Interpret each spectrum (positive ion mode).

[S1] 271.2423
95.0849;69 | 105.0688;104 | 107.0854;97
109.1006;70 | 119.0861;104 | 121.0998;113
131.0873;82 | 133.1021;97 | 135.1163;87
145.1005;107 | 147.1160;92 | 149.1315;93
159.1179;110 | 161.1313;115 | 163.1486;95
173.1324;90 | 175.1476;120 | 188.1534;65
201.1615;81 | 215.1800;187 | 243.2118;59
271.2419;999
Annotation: Composition C20H31+; not identified further. Confidence 1.00. RT 433 s.
Peaks: 271.2419 C20H31+ precursor; 243.2118 C18H27+; 215.1800 C16H23+; 175.1476 C13H19+; 173.1324 C13H17+; 163.1486 C12H19+; 161.1313 C12H17+; 149.1315 C11H17+; 147.1160 C11H15+; 145.1005 C11H13+; 135.1163 C10H15+; 133.1021 C10H13+; 119.0861 C9H11+; 109.1006 C8H13+; 107.0854 C8H11+; 105.0688 C8H9+; 95.0849 C7H11+

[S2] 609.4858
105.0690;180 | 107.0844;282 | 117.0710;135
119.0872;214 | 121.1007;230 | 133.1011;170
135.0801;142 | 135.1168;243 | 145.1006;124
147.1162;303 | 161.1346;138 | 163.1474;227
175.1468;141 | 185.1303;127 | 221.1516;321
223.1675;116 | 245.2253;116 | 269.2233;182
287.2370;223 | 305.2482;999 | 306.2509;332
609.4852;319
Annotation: Composition C40H65O4+; not identified further. Confidence 1.00. RT 563 s.
Peaks: 609.4852 C40H65O4+ precursor; 305.2482 C20H33O2+; 287.2370 C20H31O+; 245.2253 C18H29+; 163.1474 C12H19+; 147.1162 C11H15+; 145.1006 C11H13+; 135.1168 C10H15+; 135.0801 C9H11O+; 133.1011 C10H13+; 121.1007 C9H13+; 107.0844 C8H11+; 105.0690 C8H9+

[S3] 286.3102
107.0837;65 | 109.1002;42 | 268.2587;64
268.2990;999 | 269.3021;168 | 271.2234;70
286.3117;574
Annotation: Likely formula C18H39NO ([M+H]+, ion C18H40NO+). Confidence 0.97. RT 426 s.
Peaks: 286.3117 C18H40NO+ precursor; 268.2990 C18H38N+; 109.1002 C8H13+

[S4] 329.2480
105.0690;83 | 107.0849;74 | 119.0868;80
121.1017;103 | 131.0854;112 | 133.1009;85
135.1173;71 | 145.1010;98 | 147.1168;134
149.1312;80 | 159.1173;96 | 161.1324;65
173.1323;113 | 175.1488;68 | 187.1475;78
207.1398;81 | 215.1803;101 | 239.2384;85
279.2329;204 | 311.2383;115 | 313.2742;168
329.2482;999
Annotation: Composition C22H33O2+; not identified further. Confidence 1.00. RT 555 s.
Peaks: 329.2482 C22H33O2+ precursor; 311.2383 C22H31O+; 279.2329 C18H31O2+; 215.1803 C16H23+; 187.1475 C14H19+; 175.1488 C13H19+; 173.1323 C13H17+; 161.1324 C12H17+; 159.1173 C12H15+; 147.1168 C11H15+; 145.1010 C11H13+; 135.1173 C10H15+; 133.1009 C10H13+; 131.0854 C10H11+; 121.1017 C9H13+; 107.0849 C8H11+; 105.0690 C8H9+

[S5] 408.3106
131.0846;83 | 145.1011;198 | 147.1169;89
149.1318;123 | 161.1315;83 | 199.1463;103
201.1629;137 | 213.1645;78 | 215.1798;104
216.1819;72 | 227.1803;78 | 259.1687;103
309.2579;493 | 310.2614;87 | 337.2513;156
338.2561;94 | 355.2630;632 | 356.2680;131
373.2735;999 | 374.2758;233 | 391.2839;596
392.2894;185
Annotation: Composition C24H42NO4+; not identified further. Confidence 1.00. RT 337 s.
Peaks: 391.2839 C24H39O4+; 373.2735 C24H37O3+; 355.2630 C24H35O2+; 337.2513 C24H33O+; 309.2579 C23H33+; 215.1798 C16H23+; 213.1645 C16H21+; 201.1629 C15H21+; 161.1315 C12H17+; 149.1318 C11H17+; 147.1169 C11H15+; 145.1011 C11H13+; 131.0846 C10H11+

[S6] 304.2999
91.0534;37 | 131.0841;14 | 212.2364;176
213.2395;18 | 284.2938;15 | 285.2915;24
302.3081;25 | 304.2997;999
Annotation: Benzododecinium, CCCCCCCCCCCC[N+](C)(C)Cc1ccccc1 or a close isomer (C21H38N, [M]+). Likely class: Benzene and substituted derivatives. Confidence 0.98. RT 402 s.
Peaks: 304.2997 C21H38N+ precursor; 212.2364 C14H30N+; 91.0534 C7H7+
Possible structures for C21H38N [M]+ (probability): 98% Benzododecinium, CCCCCCCCCCCC[N+](C)(C)Cc1ccccc1; 2% something else

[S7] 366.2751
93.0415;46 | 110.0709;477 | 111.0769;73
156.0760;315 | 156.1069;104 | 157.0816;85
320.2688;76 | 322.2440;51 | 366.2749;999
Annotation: Likely formula C20H35N3O3 ([M+H]+, ion C20H36N3O3+). Confidence 0.96. RT 329 s.
Peaks: 366.2749 C20H36N3O3+ precursor; 320.2688 C19H34N3O+; 156.0760 C6H10N3O2+; 110.0709 C5H8N3+
Possible structures for C20H35N3O3 [M+H]+ (probability): 14% C14:0 N-Acyl Histidine, CCCCCCCCCCCCCC(=O)NC(Cc1cnc[nH]1)C(=O)O; 86% something else

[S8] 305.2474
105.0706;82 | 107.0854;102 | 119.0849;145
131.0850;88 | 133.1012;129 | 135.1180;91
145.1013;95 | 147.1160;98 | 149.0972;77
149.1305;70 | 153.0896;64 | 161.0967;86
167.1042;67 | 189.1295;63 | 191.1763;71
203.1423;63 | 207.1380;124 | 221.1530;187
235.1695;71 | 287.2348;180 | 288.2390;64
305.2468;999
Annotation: Composition C20H33O2+; not identified further. Confidence 1.00. RT 561 s.
Peaks: 305.2468 C20H33O2+ precursor; 235.1695 C15H23O2+; 221.1530 C14H21O2+; 207.1380 C13H19O2+; 203.1423 C14H19O+; 161.0967 C11H13O+; 147.1160 C11H15+; 145.1013 C11H13+; 133.1012 C10H13+; 131.0850 C10H11+; 119.0849 C9H11+; 107.0854 C8H11+; 105.0706 C8H9+

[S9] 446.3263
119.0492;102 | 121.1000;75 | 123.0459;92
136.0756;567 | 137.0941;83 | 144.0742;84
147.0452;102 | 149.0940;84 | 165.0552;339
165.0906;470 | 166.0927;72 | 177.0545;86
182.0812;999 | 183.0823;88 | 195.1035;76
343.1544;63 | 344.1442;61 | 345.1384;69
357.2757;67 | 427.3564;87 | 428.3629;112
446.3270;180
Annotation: Composition C27H44NO4+; not identified further. Confidence 1.00. RT 537 s.
Peaks: 446.3270 C27H44NO4+ precursor; 182.0812 C9H12NO3+; 177.0545 C10H9O3+; 165.0906 C10H13O2+; 165.0552 C9H9O3+; 136.0756 C8H10NO+; 119.0492 C8H7O+

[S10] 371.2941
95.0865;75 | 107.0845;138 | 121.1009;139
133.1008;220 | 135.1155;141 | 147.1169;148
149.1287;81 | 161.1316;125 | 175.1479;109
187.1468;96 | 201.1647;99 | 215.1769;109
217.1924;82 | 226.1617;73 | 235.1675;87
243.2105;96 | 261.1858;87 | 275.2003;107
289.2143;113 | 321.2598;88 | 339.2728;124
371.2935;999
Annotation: Composition C25H39O2+; not identified further. Confidence 1.00. RT 459 s.
Peaks: 371.2935 C25H39O2+ precursor; 289.2143 C19H29O2+; 275.2003 C18H27O2+; 261.1858 C17H25O2+; 243.2105 C18H27+; 201.1647 C15H21+; 187.1468 C14H19+; 175.1479 C13H19+; 161.1316 C12H17+; 147.1169 C11H15+; 133.1008 C10H13+; 121.1009 C9H13+; 107.0845 C8H11+

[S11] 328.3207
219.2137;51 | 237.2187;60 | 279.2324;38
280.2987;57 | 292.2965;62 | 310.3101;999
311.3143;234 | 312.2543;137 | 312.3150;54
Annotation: Composition C20H42NO2+; not identified further. Confidence 0.98. RT 440 s.
Peaks: 310.3101 C20H40NO+; 280.2987 C19H38N+
Possible structures for C20H41NO2 [M+H]+ (probability): 10% N,N-Dimethylsphingosine, CCCCCCCCCCCCCC=CC(O)C(CO)N(C)C; 90% something else

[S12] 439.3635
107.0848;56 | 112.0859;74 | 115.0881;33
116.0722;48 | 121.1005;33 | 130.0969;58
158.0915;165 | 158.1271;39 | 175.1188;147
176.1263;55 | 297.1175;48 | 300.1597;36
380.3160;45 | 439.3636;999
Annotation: Likely formula C24H46N4O3 ([M+H]+, ion C24H47N4O3+). Confidence 0.94. RT 413 s.
Peaks: 439.3636 C24H47N4O3+ precursor; 380.3160 C23H42NO3+; 175.1188 C6H15N4O2+; 158.0915 C6H12N3O2+; 130.0969 C5H12N3O+; 121.1005 C9H13+; 112.0859 C5H10N3+; 107.0848 C8H11+

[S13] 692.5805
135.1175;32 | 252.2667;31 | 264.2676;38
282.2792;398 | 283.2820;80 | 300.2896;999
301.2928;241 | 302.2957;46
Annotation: Unassigned. RT 359 s.

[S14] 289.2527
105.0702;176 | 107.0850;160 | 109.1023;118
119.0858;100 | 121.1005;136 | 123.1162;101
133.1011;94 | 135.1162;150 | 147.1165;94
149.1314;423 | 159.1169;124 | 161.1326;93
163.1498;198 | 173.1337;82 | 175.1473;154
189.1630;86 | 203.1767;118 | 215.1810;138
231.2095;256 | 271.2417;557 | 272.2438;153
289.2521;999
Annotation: Composition C20H33O+; not identified further. Confidence 1.00. RT 433 s.
Peaks: 289.2521 C20H33O+ precursor; 271.2417 C20H31+; 231.2095 C17H27+; 189.1630 C14H21+; 175.1473 C13H19+; 161.1326 C12H17+; 159.1169 C12H15+; 149.1314 C11H17+; 147.1165 C11H15+; 135.1162 C10H15+; 133.1011 C10H13+; 123.1162 C9H15+; 121.1005 C9H13+; 119.0858 C9H11+; 107.0850 C8H11+; 105.0702 C8H9+

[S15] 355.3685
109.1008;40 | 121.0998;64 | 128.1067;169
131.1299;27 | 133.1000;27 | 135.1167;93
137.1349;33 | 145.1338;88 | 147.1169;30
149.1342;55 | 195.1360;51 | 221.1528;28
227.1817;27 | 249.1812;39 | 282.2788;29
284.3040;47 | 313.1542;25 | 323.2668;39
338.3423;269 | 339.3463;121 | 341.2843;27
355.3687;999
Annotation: Composition C22H47N2O+; not identified further. Confidence 0.92. RT 466 s.
Peaks: 355.3687 C22H47N2O+ precursor; 338.3423 C22H44NO+; 282.2788 C18H36NO+; 147.1169 C11H15+; 145.1338 C7H17N2O+; 135.1167 C10H15+; 128.1067 C7H14NO+; 109.1008 C8H13+

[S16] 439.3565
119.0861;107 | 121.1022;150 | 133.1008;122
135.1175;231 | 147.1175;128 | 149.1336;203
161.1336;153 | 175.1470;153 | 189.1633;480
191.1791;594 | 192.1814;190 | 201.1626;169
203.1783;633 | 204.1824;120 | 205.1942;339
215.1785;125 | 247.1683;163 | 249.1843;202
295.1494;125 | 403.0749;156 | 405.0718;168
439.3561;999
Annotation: Composition C30H47O2+; not identified further. Confidence 1.00. RT 547 s.
Peaks: 439.3561 C30H47O2+ precursor; 249.1843 C16H25O2+; 247.1683 C16H23O2+; 215.1785 C16H23+; 205.1942 C15H25+; 203.1783 C15H23+; 201.1626 C15H21+; 191.1791 C14H23+; 189.1633 C14H21+; 175.1470 C13H19+; 147.1175 C11H15+; 135.1175 C10H15+; 133.1008 C10H13+; 119.0861 C9H11+

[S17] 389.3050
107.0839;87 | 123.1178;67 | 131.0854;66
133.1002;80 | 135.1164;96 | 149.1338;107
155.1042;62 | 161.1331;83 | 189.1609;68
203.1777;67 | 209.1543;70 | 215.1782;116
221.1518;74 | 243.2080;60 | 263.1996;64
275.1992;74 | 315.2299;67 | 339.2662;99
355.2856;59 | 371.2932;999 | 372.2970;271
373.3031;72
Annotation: Composition C25H41O3+; not identified further. Confidence 0.99. RT 461 s.
Peaks: 371.2932 C25H39O2+; 339.2662 C24H35O+; 315.2299 C21H31O2+; 275.1992 C18H27O2+; 263.1996 C17H27O2+; 215.1782 C16H23+; 209.1543 C13H21O2+; 161.1331 C12H17+; 135.1164 C10H15+; 133.1002 C10H13+; 131.0854 C10H11+

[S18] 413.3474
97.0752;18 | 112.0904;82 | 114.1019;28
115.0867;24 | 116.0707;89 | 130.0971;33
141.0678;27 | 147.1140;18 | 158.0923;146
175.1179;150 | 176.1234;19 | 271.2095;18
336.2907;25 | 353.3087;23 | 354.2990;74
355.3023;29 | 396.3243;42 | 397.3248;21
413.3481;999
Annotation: Neutral formula C22H44N4O3 ([M+H]+); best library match C16:0 N-Acyl Arginine, SMILES CCCCCCCCCCCCCCCC(=O)NC(CCCN=C(N)N)C(=O)O. Chain isomers are possible. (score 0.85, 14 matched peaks). RT 392 s.
Peaks: 413.3481 C22H45N4O3+ precursor; 354.2990 C21H40NO3+; 175.1179 C6H15N4O2+; 158.0923 C6H12N3O2+; 130.0971 C5H12N3O+; 116.0707 C5H10NO2+; 115.0867 C5H11N2O+; 114.1019 C5H12N3+; 97.0752 C5H9N2+

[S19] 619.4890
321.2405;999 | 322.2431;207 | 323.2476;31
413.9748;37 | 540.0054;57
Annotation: Composition C36H68NaO6+; not identified further. Confidence 0.90. RT 507 s.

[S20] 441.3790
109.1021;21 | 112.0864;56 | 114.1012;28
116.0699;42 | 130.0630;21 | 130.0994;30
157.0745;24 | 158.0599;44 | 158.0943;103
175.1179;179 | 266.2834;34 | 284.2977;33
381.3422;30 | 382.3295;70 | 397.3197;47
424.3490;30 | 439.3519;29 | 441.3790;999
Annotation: Level 3: C24H48N4O3 | [M+H]+ | NC(N)=NCCCC(NC(=O)CCCCCCCCCCCCCCCCC)C(=O)O or isomer The spectrum does not place double bonds or branches. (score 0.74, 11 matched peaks). RT 458 s.
Peaks: 441.3790 C24H49N4O3+ precursor; 175.1179 C6H15N4O2+; 116.0699 C5H10NO2+; 112.0864 C5H10N3+; 109.1021 C8H13+

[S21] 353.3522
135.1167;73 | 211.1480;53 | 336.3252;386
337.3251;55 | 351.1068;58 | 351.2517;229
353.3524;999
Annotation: Composition C22H45N2O+; not identified further. Confidence 0.99. RT 418 s.
Peaks: 353.3524 C22H45N2O+ precursor; 336.3252 C22H42NO+; 135.1167 C10H15+

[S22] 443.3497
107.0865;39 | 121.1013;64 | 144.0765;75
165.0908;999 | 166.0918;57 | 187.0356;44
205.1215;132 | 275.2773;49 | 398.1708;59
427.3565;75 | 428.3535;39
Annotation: Composition C29H47O3+; not identified further. Likely class: Prenol lipids. Confidence 1.00. RT 498 s.
Peaks: 205.1215 C13H17O2+; 165.0908 C10H13O2+; 121.1013 C9H13+
Possible structures (probability): 9% 13'-carboxy-alpha-tocopherol, Cc1c(C)c2c(c(C)c1O)CCC(C)(CCCC(C)CCCC(C)CCCC(C)C(=O)O)O2 as [M+H-H2O]+; 6% CC(C)=CCCC(C)=CCCC(C)=CCCC(C)(O)CCc1c(C)c(C)c(O)c(O)c1C as [M+H]+; 6% CC(C)=CCCC(C)=CCCC(C)=CCCC(C)(O)CCc1c(C)c(O)c(C)c(C)c1O as [M+H]+; 5% CC(C)=CCCC(C)=CCCC(C)=CCCC(C)(O)CCc1c(C)c(C)c(C)c(O)c1O as [M+H]+; 74% something else

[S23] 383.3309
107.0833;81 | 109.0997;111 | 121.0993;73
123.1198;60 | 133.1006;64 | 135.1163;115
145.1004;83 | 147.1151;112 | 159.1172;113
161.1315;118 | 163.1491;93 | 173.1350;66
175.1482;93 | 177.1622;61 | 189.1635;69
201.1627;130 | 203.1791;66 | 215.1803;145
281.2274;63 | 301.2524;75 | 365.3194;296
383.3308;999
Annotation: Composition C27H43O+; not identified further. Confidence 1.00. RT 357 s.
Peaks: 383.3308 C27H43O+ precursor; 365.3194 C27H41+; 301.2524 C21H33O+; 281.2274 C21H29+; 215.1803 C16H23+; 203.1791 C15H23+; 201.1627 C15H21+; 189.1635 C14H21+; 175.1482 C13H19+; 161.1315 C12H17+; 159.1172 C12H15+; 145.1004 C11H13+; 135.1163 C10H15+; 133.1006 C10H13+

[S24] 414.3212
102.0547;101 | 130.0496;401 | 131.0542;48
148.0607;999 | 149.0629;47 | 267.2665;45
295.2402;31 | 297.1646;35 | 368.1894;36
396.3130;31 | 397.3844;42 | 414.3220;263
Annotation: Glu-C18:0, CCCCCCCCCCCCCCCCCC(=O)NC(CCC(=O)O)C(=O)O or a close isomer (C23H43NO5, [M+H]+). Likely class: Carboxylic acids and derivatives. Confidence 0.91. RT 545 s.
Peaks: 414.3220 C23H44NO5+ precursor; 267.2665 C18H35O+; 148.0607 C5H10NO4+; 130.0496 C5H8NO3+; 102.0547 C4H8NO2+
Possible structures for C23H43NO5 [M+H]+ (probability): 91% Glu-C18:0, CCCCCCCCCCCCCCCCCC(=O)NC(CCC(=O)O)C(=O)O; 9% something else

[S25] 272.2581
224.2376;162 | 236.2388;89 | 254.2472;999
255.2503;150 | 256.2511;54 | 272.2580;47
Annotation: Composition C16H34NO2+; not identified further. Another ion of the same compound would help confirm this. Confidence 0.98. RT 325 s.
Peaks: 272.2580 C16H34NO2+ precursor; 254.2472 C16H32NO+; 224.2376 C15H30N+

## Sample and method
Species: Homo sapiens
Mass spectrometer: maXis
Study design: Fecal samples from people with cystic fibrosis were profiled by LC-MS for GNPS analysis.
Material: feces
Clinical group: cystic fibrosis
Project: CF Fecal study
Tags: cystic fibrosis, fecal
